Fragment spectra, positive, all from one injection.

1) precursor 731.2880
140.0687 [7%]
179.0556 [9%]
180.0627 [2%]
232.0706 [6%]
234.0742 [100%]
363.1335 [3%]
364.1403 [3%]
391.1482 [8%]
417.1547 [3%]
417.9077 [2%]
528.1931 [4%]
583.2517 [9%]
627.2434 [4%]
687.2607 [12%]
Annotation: Unassigned. Retention 200 s.

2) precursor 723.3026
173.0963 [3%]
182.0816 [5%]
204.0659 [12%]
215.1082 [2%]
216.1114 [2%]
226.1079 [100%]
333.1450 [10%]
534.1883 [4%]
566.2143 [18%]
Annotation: No confident match or formula. Retention 200 s.

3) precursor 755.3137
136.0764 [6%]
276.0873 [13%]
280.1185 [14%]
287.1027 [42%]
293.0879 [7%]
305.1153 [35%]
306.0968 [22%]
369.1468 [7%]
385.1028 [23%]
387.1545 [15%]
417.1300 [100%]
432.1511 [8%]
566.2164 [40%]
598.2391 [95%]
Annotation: No annotation. Retention 195 s.

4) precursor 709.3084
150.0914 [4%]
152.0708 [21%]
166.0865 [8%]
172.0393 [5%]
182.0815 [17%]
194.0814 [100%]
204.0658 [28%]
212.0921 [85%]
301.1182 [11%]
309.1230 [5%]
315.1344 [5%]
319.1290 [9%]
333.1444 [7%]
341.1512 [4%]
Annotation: No confident match or formula. Retention 195 s.

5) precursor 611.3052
75.0443 [13%] (C3H7O2+)
160.0764 [5%]
277.1768 [20%] (C15H26NaO3+)
289.0541 [32%] (C9H14NaO9+)
345.2402 [17%] (C20H34NaO3+)
363.2512 [7%] (C20H36NaO4+)
405.1662 [29%]
421.1617 [7%]
525.3036 [7%] (C26H46NaO9+ (C3H2O3 lost))
549.3005 [21%]
567.3137 [34%] (C28H48NaO10+ (CO2 lost))
575.2831 [5%]
593.2933 [34%] (C29H46NaO11+ (H2O lost))
611.3047 [100%] (precursor)
Annotation: Ion C29H48NaO12+, likely [M+Na]+ of C29H48O12; structure open. Likely class: Prenol lipids. Retention 203 s.

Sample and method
Species: Cucumis melo (melon)
Acquired on: Q Exactive
Sample: treatment: co-inoculation Pseudomonas chlororaphis 1606 + Bacillus subtilis 3610; time: 5 days; material: leaves
Study: bacterized leaves
Repository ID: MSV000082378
